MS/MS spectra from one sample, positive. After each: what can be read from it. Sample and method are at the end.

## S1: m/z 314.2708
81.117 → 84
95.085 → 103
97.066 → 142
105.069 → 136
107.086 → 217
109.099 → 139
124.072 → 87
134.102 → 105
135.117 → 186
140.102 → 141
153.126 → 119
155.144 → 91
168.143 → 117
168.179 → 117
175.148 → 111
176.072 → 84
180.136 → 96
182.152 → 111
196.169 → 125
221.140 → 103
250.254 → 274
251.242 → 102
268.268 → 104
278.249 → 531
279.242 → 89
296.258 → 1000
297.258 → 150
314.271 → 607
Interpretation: Composition C18H36NO3+; not identified further. Elutes at 6.6 min.
Assigned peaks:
- 314.271 = C18H36NO3+ precursor
- 296.258 = C18H34NO2+ loss of H2O
- 278.249 = C18H32NO+ loss of 2 H2O
- 250.254 = C17H32N+ loss of CH2O2 + H2O
- 196.169 = C12H22NO+
- 155.144 = C10H19O+
- 135.117 = C10H15+
- 107.086 = C8H11+
- 105.069 = C8H9+
- 97.066 = C6H9O+
- 95.085 = C7H11+

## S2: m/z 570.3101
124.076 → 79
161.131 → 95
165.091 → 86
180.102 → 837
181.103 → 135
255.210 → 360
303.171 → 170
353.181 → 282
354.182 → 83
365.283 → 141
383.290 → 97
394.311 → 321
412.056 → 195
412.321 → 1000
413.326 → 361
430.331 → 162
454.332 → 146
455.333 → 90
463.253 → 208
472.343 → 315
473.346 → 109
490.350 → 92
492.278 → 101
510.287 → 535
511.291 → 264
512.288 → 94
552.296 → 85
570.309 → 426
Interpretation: Ion C29H48NO8S+, likely [M+H]+ of C29H47NO8S; structure open. Elutes at 6.0 min.
Assigned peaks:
- 570.309 = C29H48NO8S+ precursor
- 552.296 = C29H46NO7S+ loss of H2O
- 510.287 = C27H44NO6S+ loss of C2H4O2
- 492.278 = C27H42NO5S+ loss of C2H6O3
- 472.343 = C29H46NO4+ loss of H2O4S
- 463.253 = C26H39O5S+
- 412.321 = C27H42NO2+
- 394.311 = C27H40NO+
- 365.283 = C26H37O+
- 353.181 = C19H29O4S+
- 255.210 = C19H27+
- 180.102 = C10H14NO2+
- 165.091 = C10H13O2+
- 124.076 = C7H10NO+

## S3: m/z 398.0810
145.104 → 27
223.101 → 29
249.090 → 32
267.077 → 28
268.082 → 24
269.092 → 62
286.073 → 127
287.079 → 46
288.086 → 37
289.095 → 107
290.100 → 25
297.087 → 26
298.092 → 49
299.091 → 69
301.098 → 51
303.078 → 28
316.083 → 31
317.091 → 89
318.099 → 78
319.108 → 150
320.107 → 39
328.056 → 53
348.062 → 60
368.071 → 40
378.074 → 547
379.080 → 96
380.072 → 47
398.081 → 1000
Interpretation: Composition C17H15F3N3O3S+; not identified further. Class: Azoles. Elutes at 6.8 min.
Assigned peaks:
- 398.081 = C17H15F3N3O3S+ precursor
- 380.072 = C17H13F3N3O2S+ loss of H2O
- 378.074 = C17H14F2N3O3S+ loss of HF
- 368.071 = C16H13F3N3O2S+ loss of CH2O
- 319.108 = C17H14F3N2O+ loss of HNO2S
- 316.083 = C17H15FNO2S+ loss of F2N2O
- 299.091 = C15H14F3O3+ loss of C2HN3S
- 289.095 = C16H12F3N2+
- 249.090 = C15H12F3+

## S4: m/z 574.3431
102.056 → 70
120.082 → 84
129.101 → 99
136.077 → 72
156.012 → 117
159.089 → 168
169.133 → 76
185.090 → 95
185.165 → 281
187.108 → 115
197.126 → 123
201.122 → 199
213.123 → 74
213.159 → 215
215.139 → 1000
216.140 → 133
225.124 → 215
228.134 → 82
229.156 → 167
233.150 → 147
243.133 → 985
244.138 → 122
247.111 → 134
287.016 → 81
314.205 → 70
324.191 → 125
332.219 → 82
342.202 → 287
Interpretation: Ion C26H48N5O9+, likely [M+H]+ of C26H47N5O9; structure open. Elutes at 3.6 min.
Assigned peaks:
- 332.219 = C15H30N3O5+
- 314.205 = C10H28N5O6+
- 287.016 = C9H7N2O9+
- 233.150 = C10H21N2O4+
- 229.156 = C11H21N2O3+
- 228.134 = C10H18N3O3+
- 225.124 = C11H17N2O3+
- 215.139 = C10H19N2O3+
- 197.126 = C5H17N4O4+
- 187.108 = C8H15N2O3+
- 185.165 = C10H21N2O+
- 159.089 = C5H11N4O2+
- 136.077 = C8H10NO+
- 120.082 = C8H10N+
- 102.056 = C4H8NO2+

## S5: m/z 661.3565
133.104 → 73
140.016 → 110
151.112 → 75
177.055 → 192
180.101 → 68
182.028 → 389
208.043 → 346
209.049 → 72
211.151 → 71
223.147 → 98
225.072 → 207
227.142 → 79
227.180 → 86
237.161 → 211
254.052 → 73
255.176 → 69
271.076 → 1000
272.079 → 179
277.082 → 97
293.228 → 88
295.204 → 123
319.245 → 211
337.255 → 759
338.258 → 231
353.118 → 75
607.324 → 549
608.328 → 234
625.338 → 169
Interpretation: Ion C35H53N2O8S+, likely [M+H]+ of C35H52N2O8S; structure open. Class: Steroids and steroid derivatives. Elutes at 6.7 min.
Structure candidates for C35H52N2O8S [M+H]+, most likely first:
- CC(=O)Nc1ccc(O)c(SCC(NC(=O)CCC(C)C2CCC3C4C(O)CC5CC(O)CCC5(C)C4CC(O)C23C)C(=O)O)c1 (in silico) 0.22
- none of these 0.78
Assigned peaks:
- 625.338 = C35H49N2O6S+ loss of 2 H2O
- 607.324 = C35H47N2O5S+ loss of 3 H2O
- 255.176 = C18H23O+
- 237.161 = C13H21N2O2+
- 227.180 = C17H23+
- 211.151 = C13H23S+
- 208.043 = C10H10NO2S+
- 182.028 = C8H8NO2S+
- 180.101 = C10H14NO2+
- 177.055 = C10H9O3+
- 151.112 = C10H15O+
- 140.016 = C6H6NOS+
- 133.104 = C7H17S+

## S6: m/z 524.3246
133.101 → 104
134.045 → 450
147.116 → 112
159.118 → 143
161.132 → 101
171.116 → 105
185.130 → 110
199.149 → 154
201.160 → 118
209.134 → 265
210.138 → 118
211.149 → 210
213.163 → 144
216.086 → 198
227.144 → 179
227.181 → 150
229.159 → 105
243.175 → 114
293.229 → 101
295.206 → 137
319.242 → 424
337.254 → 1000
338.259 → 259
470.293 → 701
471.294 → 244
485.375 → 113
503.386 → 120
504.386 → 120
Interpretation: Asp-CA, C28H45NO8, [M+H]+, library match (level 2). SMILES CC(CCC(=O)NC(CC(=O)O)C(=O)O)C1CCC2C3C(O)CC4CC(O)CCC4(C)C3CC(O)C12C. Elutes at 6.3 min.
Assigned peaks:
- 470.293 = C28H40NO5+ loss of 3 H2O
- 243.175 = C17H23O+
- 229.159 = C16H21O+
- 227.181 = C17H23+
- 227.144 = C16H19O+
- 216.086 = C9H14NO5+ (*C(C)CCC(=O)NC(CC(=O)O)C(=O)O)
- 213.163 = C16H21+
- 211.149 = C16H19+
- 209.134 = C16H17+
- 199.149 = C15H19+
- 161.132 = C12H17+
- 159.118 = C12H15+
- 134.045 = C4H8NO4+ (*NC(CC(=O)O)C(=O)O)
- 133.101 = C10H13+

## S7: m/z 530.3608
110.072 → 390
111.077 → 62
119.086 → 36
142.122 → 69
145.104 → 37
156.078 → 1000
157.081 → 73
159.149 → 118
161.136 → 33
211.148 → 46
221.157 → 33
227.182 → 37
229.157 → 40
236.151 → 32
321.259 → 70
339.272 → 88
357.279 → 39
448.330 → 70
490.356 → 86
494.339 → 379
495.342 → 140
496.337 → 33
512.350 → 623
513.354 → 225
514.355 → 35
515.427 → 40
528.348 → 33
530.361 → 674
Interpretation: Putatively His-DCA (C30H47N3O5, [M+H]+): CC(CCC(=O)NC(Cc1c[nH]cn1)C(=O)O)C1CCC2C3CCC4CC(O)CCC4(C)C3CC(O)C12C Alternative with the same formula: His-CDCA (CC(CCC(=O)NC(Cc1c[nH]cn1)C(=O)O)C1CCC2C3C(O)CC4CC(O)CCC4(C)C3CCC12C). Elutes at 6.3 min.
Assigned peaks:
- 530.361 = C30H48N3O5+ precursor
- 512.350 = C30H46N3O4+ loss of H2O
- 494.339 = C30H44N3O3+ loss of 2 H2O
- 339.272 = C24H35O+
- 321.259 = C24H33+
- 229.157 = C11H21N2O3+
- 227.182 = C17H23+
- 211.148 = C16H19+
- 156.078 = C6H10N3O2+
- 110.072 = C5H8N3+

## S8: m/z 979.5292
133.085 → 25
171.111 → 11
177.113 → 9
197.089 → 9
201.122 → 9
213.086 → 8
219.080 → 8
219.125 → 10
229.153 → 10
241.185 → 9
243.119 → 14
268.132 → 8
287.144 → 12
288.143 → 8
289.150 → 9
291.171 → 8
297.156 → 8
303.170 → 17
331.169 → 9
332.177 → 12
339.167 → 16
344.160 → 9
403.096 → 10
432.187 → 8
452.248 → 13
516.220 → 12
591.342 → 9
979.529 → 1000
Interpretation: Unassigned. Elutes at 4.4 min.

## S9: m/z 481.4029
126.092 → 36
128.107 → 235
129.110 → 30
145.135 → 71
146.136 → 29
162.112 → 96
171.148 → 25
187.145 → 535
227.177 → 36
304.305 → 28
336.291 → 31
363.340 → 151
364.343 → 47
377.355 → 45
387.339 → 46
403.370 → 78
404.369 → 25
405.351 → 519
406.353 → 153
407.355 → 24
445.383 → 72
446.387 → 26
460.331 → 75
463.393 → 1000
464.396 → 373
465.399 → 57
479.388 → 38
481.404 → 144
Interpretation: Ion C28H53N2O4+, likely [M+H]+ of C28H52N2O4; structure open. Elutes at 7.4 min.
Assigned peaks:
- 481.404 = C28H53N2O4+ precursor
- 463.393 = C28H51N2O3+ loss of H2O
- 445.383 = C28H49N2O2+ loss of 2 H2O
- 405.351 = C25H45N2O2+ loss of C3H8O2
- 403.370 = C26H47N2O+ loss of C2H6O3
- 387.339 = C25H43N2O+ loss of C3H10O3
- 377.355 = C24H45N2O+
- 363.340 = C23H43N2O+
- 187.145 = C9H19N2O2+
- 162.112 = C7H16NO3+
- 145.135 = C7H17N2O+
- 128.107 = C7H14NO+

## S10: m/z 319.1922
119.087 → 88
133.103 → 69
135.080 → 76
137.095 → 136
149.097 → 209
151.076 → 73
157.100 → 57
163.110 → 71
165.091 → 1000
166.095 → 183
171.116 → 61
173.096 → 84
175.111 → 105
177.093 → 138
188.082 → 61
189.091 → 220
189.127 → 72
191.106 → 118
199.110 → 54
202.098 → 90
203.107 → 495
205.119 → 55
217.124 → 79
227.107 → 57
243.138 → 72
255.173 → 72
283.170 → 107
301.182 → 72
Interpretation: Composition C19H27O4+; not identified further. Elutes at 7.0 min.
Assigned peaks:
- 301.182 = C19H25O3+ loss of H2O
- 283.170 = C19H23O2+ loss of 2 H2O
- 243.138 = C16H19O2+ loss of C3H8O2
- 217.124 = C14H17O2+
- 203.107 = C13H15O2+
- 191.106 = C12H15O2+
- 189.127 = C13H17O+
- 189.091 = C12H13O2+
- 173.096 = C12H13O+
- 171.116 = C13H15+
- 165.091 = C10H13O2+
- 151.076 = C9H11O2+
- 149.097 = C10H13O+
- 137.095 = C9H13O+
- 135.080 = C9H11O+
- 133.103 = C10H13+
- 119.087 = C9H11+

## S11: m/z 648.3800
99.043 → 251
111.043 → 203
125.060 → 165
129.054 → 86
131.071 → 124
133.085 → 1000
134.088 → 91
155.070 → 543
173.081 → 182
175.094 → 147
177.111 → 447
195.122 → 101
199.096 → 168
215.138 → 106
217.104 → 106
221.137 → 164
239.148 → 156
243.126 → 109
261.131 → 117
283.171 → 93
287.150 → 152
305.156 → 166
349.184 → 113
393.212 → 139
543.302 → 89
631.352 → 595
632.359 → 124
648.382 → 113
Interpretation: Ion C28H58NO15+, likely [M+NH4]+ of C28H54O15; structure open. Elutes at 4.0 min.
Structure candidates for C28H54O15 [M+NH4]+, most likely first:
- OCCOCCOCCOCCOCCOCCOC1COC2C(OCCOCCOCCOCCOCCO)COC12 (in silico) 0.08
- O=C(O)CCCCC(=O)OCCOCCOCCOCCOCCOCCOCCOCCOCCOCCOCCO 0.05
- none of these 0.87
Assigned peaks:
- 648.382 = C28H58NO15+ precursor
- 631.352 = C28H55O15+ loss of NH3
- 543.302 = C24H47O13+
- 305.156 = C21H21O2+
- 287.150 = C14H23O6+
- 283.171 = C19H23O2+
- 239.148 = C10H23O6+
- 199.096 = C10H15O4+
- 195.122 = C8H19O5+
- 173.081 = C8H13O4+
- 155.070 = C8H11O3+
- 133.085 = C6H13O3+
- 131.071 = C6H11O3+
- 129.054 = C6H9O3+
- 125.060 = C7H9O2+
- 99.043 = C5H7O2+

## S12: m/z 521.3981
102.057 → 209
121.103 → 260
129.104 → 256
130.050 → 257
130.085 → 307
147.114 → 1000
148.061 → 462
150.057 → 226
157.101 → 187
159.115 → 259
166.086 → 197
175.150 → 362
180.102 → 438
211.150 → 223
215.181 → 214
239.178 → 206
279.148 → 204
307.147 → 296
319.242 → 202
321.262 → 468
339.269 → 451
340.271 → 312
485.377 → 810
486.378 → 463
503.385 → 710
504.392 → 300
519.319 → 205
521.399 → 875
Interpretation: Ion C30H53N2O5+, likely [M+H]+ of C30H52N2O5; structure open. Class: Steroids and steroid derivatives. Elutes at 6.4 min.
Structure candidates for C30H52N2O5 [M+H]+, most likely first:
- Lys-CDCA, CC(CCC(=O)NC(CCCCN)C(=O)O)C1CCC2C3C(O)CC4CC(O)CCC4(C)C3CCC12C 0.10
- Lys-DCA, CC(CCC(=O)NC(CCCCN)C(=O)O)C1CCC2C3CCC4CC(O)CCC4(C)C3CC(O)C12C 0.05
- none of these 0.85
Assigned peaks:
- 521.399 = C30H53N2O5+ precursor
- 503.385 = C30H51N2O4+ loss of H2O
- 485.377 = C30H49N2O3+ loss of 2 H2O
- 319.242 = C19H31N2O2+
- 279.148 = C18H19N2O+
- 239.178 = C13H23N2O2+
- 215.181 = C16H23+
- 211.150 = C16H19+
- 180.102 = C10H14NO2+
- 175.150 = C13H19+
- 166.086 = C9H12NO2+
- 157.101 = C12H13+
- 150.057 = C8H8NO2+
- 148.061 = C5H10NO4+
- 147.114 = C6H15N2O2+
- 130.085 = C6H12NO2+
- 130.050 = C5H8NO3+
- 129.104 = C6H13N2O+
- 121.103 = C9H13+

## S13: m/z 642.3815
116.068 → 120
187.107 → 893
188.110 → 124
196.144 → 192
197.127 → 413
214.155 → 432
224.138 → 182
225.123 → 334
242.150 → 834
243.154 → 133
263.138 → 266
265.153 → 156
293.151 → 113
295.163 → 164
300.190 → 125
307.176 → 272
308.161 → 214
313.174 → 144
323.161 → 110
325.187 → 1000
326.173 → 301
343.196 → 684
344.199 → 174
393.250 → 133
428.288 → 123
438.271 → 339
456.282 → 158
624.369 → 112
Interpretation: Ion C29H52N7O9+, likely [M+H]+ of C29H51N7O9; structure open. Elutes at 4.0 min.
Assigned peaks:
- 624.369 = C29H50N7O8+ loss of H2O
- 300.190 = C9H26N5O6+
- 295.163 = C10H23N4O6+
- 265.153 = C9H21N4O5+
- 214.155 = C10H20N3O2+
- 196.144 = C10H18N3O+

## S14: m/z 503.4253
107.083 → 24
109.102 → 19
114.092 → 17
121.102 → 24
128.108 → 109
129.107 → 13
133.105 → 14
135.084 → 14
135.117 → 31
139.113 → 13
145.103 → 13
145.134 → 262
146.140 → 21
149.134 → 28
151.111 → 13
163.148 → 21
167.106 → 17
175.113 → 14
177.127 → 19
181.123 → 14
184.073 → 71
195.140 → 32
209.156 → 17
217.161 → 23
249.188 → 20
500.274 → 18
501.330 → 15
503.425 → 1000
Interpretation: Ion C31H55N2O3+, likely [M+H]+ of C31H54N2O3; structure open. Elutes at 7.5 min.
Structure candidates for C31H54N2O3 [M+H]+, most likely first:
- CC(=O)NCCCCCNC1CCC2(C)C(CCC3C2CCC2(C)C(C(C)CCC(=O)O)CCC32)C1 0.30
- none of these 0.70
Assigned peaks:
- 503.425 = C31H55N2O3+ precursor
- 249.188 = C16H25O2+
- 217.161 = C15H21O+
- 209.156 = C13H21O2+
- 195.140 = C12H19O2+
- 181.123 = C11H17O2+
- 177.127 = C12H17O+
- 175.113 = C12H15O+
- 163.148 = C12H19+
- 151.111 = C10H15O+
- 149.134 = C11H17+
- 145.134 = C7H17N2O+
- 145.103 = C11H13+
- 139.113 = C9H15O+
- 135.117 = C10H15+
- 128.108 = C7H14NO+
- 121.102 = C9H13+
- 114.092 = C6H12NO+
- 109.102 = C8H13+

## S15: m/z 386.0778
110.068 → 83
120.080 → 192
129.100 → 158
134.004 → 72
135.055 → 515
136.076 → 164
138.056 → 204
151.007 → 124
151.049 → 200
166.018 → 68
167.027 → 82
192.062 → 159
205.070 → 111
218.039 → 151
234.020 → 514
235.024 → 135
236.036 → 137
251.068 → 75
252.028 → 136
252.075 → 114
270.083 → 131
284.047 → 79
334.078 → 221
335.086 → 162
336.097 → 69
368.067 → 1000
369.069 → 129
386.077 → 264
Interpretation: Ion C16H15F3N3O3S+, likely [M+H]+ of C16H14F3N3O3S; structure open. Class: Benzimidazoles. Elutes at 3.9 min.
Structure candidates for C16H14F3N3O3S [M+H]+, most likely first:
- Cc1c(OCC(F)(F)F)ccnc1CS(=O)c1nc2ccc(O)cc2[nH]1 0.12
- OCc1c(OCC(F)(F)F)ccnc1CSc1nc2c(O)cccc2[nH]1 (in silico) 0.10
- none of these 0.78
Assigned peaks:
- 386.077 = C16H15F3N3O3S+ precursor
- 368.067 = C16H13F3N3O2S+ loss of H2O
- 336.097 = C16H13F3N3O2+ loss of H2OS
- 284.047 = C12H9F3N3S+
- 252.075 = C12H9F3N3+
- 135.055 = C7H7N2O+

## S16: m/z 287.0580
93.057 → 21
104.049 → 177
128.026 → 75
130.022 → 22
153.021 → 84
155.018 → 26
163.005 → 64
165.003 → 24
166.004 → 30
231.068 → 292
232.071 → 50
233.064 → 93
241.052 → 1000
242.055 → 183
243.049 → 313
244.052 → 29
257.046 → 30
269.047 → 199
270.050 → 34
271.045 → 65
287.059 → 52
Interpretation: [M+H]+ of Oxazepam (C15H11ClN2O2); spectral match. OC1N=C(c2ccccc2)c2cc(Cl)ccc2NC1=O. Elutes at 5.9 min.
Assigned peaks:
- 287.059 = C15H12ClN2O2+ precursor
- 269.047 = C15H10ClN2O+ loss of H2O
- 257.046 = C14H10ClN2O+ loss of CH2O
- 241.052 = C14H10ClN2+ loss of CH2O2
- 231.068 = C13H12ClN2+ loss of C2O2
- 163.005 = C8H4ClN2+
- 153.021 = C7H6ClN2+
- 128.026 = C6H7ClN+

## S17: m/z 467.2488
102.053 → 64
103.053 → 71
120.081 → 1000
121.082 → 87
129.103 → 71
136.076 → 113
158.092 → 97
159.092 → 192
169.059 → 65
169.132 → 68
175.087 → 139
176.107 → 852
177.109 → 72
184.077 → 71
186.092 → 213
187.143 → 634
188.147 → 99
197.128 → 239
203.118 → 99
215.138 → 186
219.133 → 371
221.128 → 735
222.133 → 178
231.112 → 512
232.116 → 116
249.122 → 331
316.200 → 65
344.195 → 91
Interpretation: Ion C22H35N4O7+, likely [M+H]+ of C22H34N4O7; structure open. Class: Polypeptides. Elutes at 3.4 min.
Structure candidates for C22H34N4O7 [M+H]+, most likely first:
- CC(C)CC(NC(=O)C(NC(=O)C(N)Cc1ccccc1)C(C)O)C(=O)NC(CO)C(=O)O (in silico) 0.16
- CCC(C)C(NC(=O)C(NC(=O)C(N)Cc1ccccc1)C(C)O)C(=O)NC(CO)C(=O)O (in silico) 0.07
- none of these 0.77
Assigned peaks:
- 231.112 = C13H15N2O2+
- 221.128 = C12H17N2O2+
- 219.133 = C9H19N2O4+
- 215.138 = C10H19N2O3+
- 203.118 = C12H15N2O+
- 197.128 = C10H17N2O2+
- 187.143 = C9H19N2O2+
- 186.092 = C12H12NO+
- 184.077 = C12H10NO+
- 175.087 = C10H11N2O+
- 159.092 = C10H11N2+
- 158.092 = C6H12N3O2+
- 136.076 = C8H10NO+
- 129.103 = C6H13N2O+
- 120.081 = C8H10N+
- 103.053 = C8H7+

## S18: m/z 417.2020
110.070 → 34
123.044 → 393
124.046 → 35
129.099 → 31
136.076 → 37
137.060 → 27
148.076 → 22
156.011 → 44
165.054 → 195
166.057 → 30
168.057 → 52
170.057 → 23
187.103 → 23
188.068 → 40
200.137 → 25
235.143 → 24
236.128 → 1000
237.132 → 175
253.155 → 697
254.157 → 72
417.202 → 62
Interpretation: Ion C22H29N2O6+, likely [M+H]+ of C22H28N2O6; structure open. Elutes at 3.6 min.
Structure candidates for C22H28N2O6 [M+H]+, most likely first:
- O=C(CCc1ccc(O)c(O)c1)NCCCCNC(=O)CCc1ccc(O)c(O)c1 (in silico) 0.21
- O=C(CCc1ccc(O)cc1O)NCCCCNC(=O)CCc1ccc(O)cc1O 0.04
- none of these 0.75
Assigned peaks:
- 417.202 = C22H29N2O6+ precursor
- 253.155 = C13H21N2O3+
- 236.128 = C13H18NO3+
- 165.054 = C9H9O3+
- 123.044 = C7H7O2+

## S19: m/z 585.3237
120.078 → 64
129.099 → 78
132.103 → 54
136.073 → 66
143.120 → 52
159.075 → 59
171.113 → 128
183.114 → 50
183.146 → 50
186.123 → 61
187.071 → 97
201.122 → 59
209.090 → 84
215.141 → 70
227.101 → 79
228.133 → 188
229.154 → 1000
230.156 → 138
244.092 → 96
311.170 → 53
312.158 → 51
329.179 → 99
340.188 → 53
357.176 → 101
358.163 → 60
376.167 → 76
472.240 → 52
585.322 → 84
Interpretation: Ion C26H45N6O9+, likely [M+H]+ of C26H44N6O9; structure open. Elutes at 3.4 min.
Assigned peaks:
- 585.322 = C26H45N6O9+ precursor
- 472.240 = C20H34N5O8+
- 358.163 = C15H24N3O7+
- 340.188 = C16H26N3O5+
- 228.133 = C5H18N5O5+
- 215.141 = C10H19N2O3+
- 187.071 = C7H11N2O4+
- 183.114 = C9H15N2O2+
- 171.113 = C8H15N2O2+
- 143.120 = C7H15N2O+
- 132.103 = C6H14NO2+

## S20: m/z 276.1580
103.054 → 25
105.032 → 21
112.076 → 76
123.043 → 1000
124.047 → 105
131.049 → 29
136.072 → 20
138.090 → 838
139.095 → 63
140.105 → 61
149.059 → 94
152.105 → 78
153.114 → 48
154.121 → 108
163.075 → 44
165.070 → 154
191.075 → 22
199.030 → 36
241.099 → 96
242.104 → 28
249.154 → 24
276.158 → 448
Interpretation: Ion C16H22NO3+, likely [M+H]+ of C16H21NO3; structure open. Elutes at 5.4 min.
Structure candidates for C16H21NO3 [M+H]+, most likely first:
- O=C(C=CCCc1ccc(O)c(O)c1)N1CCCCC1 (in silico) 0.19
- none of these 0.81
Assigned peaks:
- 276.158 = C16H22NO3+ precursor
- 165.070 = C13H9+
- 163.075 = C10H11O2+
- 149.059 = C9H9O2+
- 138.090 = C8H12NO+
- 123.043 = C7H7O2+
- 112.076 = C6H10NO+

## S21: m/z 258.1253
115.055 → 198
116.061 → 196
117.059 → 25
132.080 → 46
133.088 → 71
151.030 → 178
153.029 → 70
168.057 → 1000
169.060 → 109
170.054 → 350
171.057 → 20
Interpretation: Ion C13H21ClNO2+, likely [M+H]+ of C13H20ClNO2; structure open. Elutes at 3.8 min.
Structure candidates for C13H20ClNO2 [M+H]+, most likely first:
- CC(NC(C)(C)CO)C(O)c1cccc(Cl)c1 0.39
- none of these 0.61
Assigned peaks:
- 168.057 = C9H11ClN+ loss of C4H10O2
- 115.055 = C9H7+

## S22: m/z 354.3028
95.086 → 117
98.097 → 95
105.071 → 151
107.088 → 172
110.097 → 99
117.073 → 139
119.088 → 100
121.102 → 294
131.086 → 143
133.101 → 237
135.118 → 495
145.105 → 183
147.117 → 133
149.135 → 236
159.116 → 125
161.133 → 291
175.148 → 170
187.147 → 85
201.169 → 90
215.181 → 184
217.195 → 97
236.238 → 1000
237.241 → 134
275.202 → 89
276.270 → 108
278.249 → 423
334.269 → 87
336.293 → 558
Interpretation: Composition C21H40NO3+; not identified further. Elutes at 7.4 min.
Assigned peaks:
- 336.293 = C21H38NO2+ loss of H2O
- 278.249 = C18H32NO+ loss of C3H8O2
- 276.270 = C19H34N+ loss of C2H6O3
- 236.238 = C16H30N+
- 175.148 = C13H19+
- 161.133 = C12H17+
- 159.116 = C12H15+
- 147.117 = C11H15+
- 135.118 = C10H15+
- 133.101 = C10H13+
- 131.086 = C10H11+
- 121.102 = C9H13+
- 110.097 = C7H12N+
- 105.071 = C8H9+
- 98.097 = C6H12N+
- 95.086 = C7H11+

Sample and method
The study covers: Homo sapiens, Rattus norvegicus
MS platform: maXis
Preparation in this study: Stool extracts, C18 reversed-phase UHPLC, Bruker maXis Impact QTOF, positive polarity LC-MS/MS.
Run details: material: stool; method: C18 RP-UHPLC, positive mode, Bruker maXis Impact
Study: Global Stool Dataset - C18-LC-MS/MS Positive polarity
